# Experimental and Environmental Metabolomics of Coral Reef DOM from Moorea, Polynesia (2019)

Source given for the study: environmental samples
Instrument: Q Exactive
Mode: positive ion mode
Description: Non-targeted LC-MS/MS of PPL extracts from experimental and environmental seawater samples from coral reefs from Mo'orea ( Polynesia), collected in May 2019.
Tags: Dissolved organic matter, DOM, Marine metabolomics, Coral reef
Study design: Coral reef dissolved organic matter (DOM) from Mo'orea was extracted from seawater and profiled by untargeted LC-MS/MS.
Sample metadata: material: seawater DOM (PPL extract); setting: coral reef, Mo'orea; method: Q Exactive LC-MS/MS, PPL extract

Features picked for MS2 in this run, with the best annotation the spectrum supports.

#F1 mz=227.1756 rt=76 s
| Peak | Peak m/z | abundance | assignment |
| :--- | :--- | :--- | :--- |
| 1 | 100.1121 | 100 | C6H14N+ |
| 2 | 227.1754 | 51 | C12H23N2O2+ precursor |
| 3 | 209.1652 | 28 | C12H21N2O+ (loss of H2O) |
| 4 | 114.0915 | 17 | C6H12NO+ |
| 5 | 165.0910 | 9 |  |
| 6 | 123.0804 | 8 | C8H11O+ |
| 7 | 79.0544 | 5 | C6H7+ |
| 8 | 209.0958 | 5 |  |
| 9 | 95.0856 | 5 | C7H11+ |
| 10 | 168.0658 | 5 |  |
| 11 | 182.0809 | 4 |  |
| 12 | 107.0493 | 4 | C7H7O+ |
| 13 | 93.0701 | 4 |  |
| 14 | 109.0649 | 4 |  |
Interpretation: The ion is C12H23N2O2+.

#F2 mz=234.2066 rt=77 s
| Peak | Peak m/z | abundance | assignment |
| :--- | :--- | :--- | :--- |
| 1 | 174.1490 | 100 | C9H20NO2+ (loss of C3H8O) |
| 2 | 234.2066 | 82 | C12H28NO3+ precursor |
| 3 | 156.1385 | 38 | C9H18NO+ (loss of C3H10O2) |
| 4 | 98.0965 | 21 | C6H12N+ |
| 5 | 101.0599 | 9 | C5H9O2+ |
| 6 | 116.1071 | 8 | C6H14NO+ |
| 7 | 114.0915 | 5 | C6H12NO+ |
| 8 | 216.1598 | 4 |  |
| 9 | 216.1954 | 3 |  |
| 10 | 138.1277 | 3 |  |
| 11 | 81.0702 | 2 |  |
Interpretation: The ion is C12H28NO3+. Likely class: Organooxygen compounds.

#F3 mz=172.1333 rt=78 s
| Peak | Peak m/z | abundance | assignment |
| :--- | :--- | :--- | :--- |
| 1 | 172.1335 | 100 | C9H18NO2+ precursor |
| 2 | 90.0914 | 48 | C4H12NO+ (loss of C5H6O) |
| 3 | 83.0856 | 7 | C6H11+ (loss of C3H7NO2) |
| 4 | 114.0913 | 5 | C6H12NO+ (loss of C3H6O) |
| 5 | 96.0808 | 1 |  |
Interpretation: The ion is C9H18NO2+.

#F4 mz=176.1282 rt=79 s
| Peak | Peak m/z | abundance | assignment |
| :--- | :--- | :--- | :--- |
| 1 | 158.1177 | 100 | C8H16NO2+ (loss of H2O) |
| 2 | 116.1071 | 73 | C6H14NO+ (loss of C2H4O2) |
| 3 | 98.0965 | 45 | C6H12N+ (loss of C2H6O3) |
| 4 | 134.1176 | 31 | C6H16NO2+ (loss of C2H2O) |
| 5 | 159.0551 | 8 |  |
| 6 | 101.0598 | 6 | C5H9O2+ (loss of C3H9NO) |
| 7 | 176.1283 | 5 | C8H18NO3+ precursor |
| 8 | 130.0654 | 5 |  |
| 9 | 140.1071 | 5 | C8H14NO+ (loss of 2 H2O) |
| 10 | 134.0813 | 4 | C5H12NO3+ (loss of C3H6) |
| 11 | 116.0709 | 4 |  |
| 12 | 158.0604 | 3 |  |
| 13 | 137.0472 | 2 |  |
| 14 | 100.0757 | 2 |  |
Interpretation: C8H18NO3+; most likely C8H17NO3 as [M+H]+. No structure assigned.
Chance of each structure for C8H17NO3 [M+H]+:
- 0.12 N,N-bis(2-hydroxypropyl)acetamide, CC(=O)N(CC(C)O)CC(C)O
- 0.88 something else

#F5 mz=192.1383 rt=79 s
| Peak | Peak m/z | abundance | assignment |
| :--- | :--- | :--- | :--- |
| 1 | 119.0492 | 100 | C8H7O+ (loss of C4H11N) |
| 2 | 192.1384 | 94 | C12H18NO+ precursor |
| 3 | 100.0757 | 6 | C5H10NO+ (loss of C7H8) |
| 4 | 174.1488 | 5 |  |
| 5 | 157.0861 | 4 |  |
| 6 | 139.0755 | 4 |  |
| 7 | 109.0649 | 3 |  |
| 8 | 114.0913 | 3 |  |
| 9 | 111.0806 | 2 |  |
| 10 | 174.0907 | 2 |  |
| 11 | 97.0647 | 2 |  |
Interpretation: The ion is C12H18NO+. Likely class: Benzene and substituted derivatives.

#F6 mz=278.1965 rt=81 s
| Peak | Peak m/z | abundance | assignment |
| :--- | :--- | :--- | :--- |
| 1 | 174.1490 | 100 | C9H20NO2+ |
| 2 | 278.1968 | 42 | C13H28NO5+ precursor |
| 3 | 156.1385 | 35 | C9H18NO+ |
| 4 | 260.1859 | 22 | C13H26NO4+ (loss of H2O) |
| 5 | 154.1228 | 21 |  |
| 6 | 98.0965 | 16 | C6H12N+ |
| 7 | 236.1496 | 16 | C10H22NO5+ (loss of C3H6) |
| 8 | 103.0390 | 13 | C4H7O3+ |
| 9 | 116.1071 | 7 | C6H14NO+ |
| 10 | 112.0757 | 6 | C6H10NO+ |
| 11 | 114.0914 | 6 | C6H12NO+ |
| 12 | 216.1600 | 6 | C11H22NO3+ (loss of C2H6O2) |
| 13 | 218.1382 | 4 | C10H20NO4+ (loss of C3H8O) |
| 14 | 172.1328 | 3 |  |
Interpretation: C13H28NO5+; most likely C13H27NO5 as [M+H]+. No structure assigned. Likely class: Carboxylic acids and derivatives.

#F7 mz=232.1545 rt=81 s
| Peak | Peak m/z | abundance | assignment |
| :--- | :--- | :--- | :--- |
| 1 | 232.1545 | 100 | C11H22NO4+ precursor |
| 2 | 116.0707 | 77 | C5H10NO2+ |
| 3 | 176.0919 | 58 | C7H14NO4+ (loss of C4H8) |
| 4 | 130.0863 | 17 | C6H12NO2+ |
| 5 | 214.1801 | 12 |  |
| 6 | 110.1047 | 8 |  |
| 7 | 154.1224 | 8 | C9H16NO+ (loss of C2H6O3) |
| 8 | 138.0549 | 6 |  |
| 9 | 112.0758 | 5 | C6H10NO+ |
| 10 | 160.1334 | 5 | C8H18NO2+ (loss of C3H4O2) |
| 11 | 98.0602 | 5 | C5H8NO+ |
| 12 | 214.1431 | 5 | C11H20NO3+ (loss of H2O) |
| 13 | 109.1013 | 5 | C8H13+ |
| 14 | 85.0287 | 4 | C4H5O2+ |
Interpretation: The ion is C11H22NO4+.

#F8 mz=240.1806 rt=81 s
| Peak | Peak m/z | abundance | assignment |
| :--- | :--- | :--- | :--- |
| 1 | 195.1230 | 100 | C8H19O5+ (loss of C2H7N) |
| 2 | 89.0598 | 53 | C4H9O2+ |
| 3 | 133.0860 | 30 |  |
| 4 | 103.0391 | 12 | C4H7O3+ |
| 5 | 222.0737 | 7 |  |
| 6 | 107.0703 | 6 | C4H11O3+ |
| 7 | 177.1130 | 6 | C8H17O4+ (loss of C2H9NO) |
| 8 | 151.0967 | 5 | C6H15O4+ (loss of C4H11NO) |
| 9 | 181.0974 | 4 |  |
| 10 | 222.1489 | 4 |  |
| 11 | 222.1134 | 4 |  |
| 12 | 223.1081 | 4 |  |
| 13 | 164.0786 | 4 |  |
| 14 | 194.0809 | 3 |  |
Interpretation: C10H26NO5+; most likely C10H22O5 as [M+NH4]+. No structure assigned. Likely class: Organooxygen compounds.
Chance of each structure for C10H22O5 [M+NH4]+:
- 0.43 3,6,9,12-Tetraoxatetradecan-1-ol, CCOCCOCCOCCOCCO
- 0.57 something else
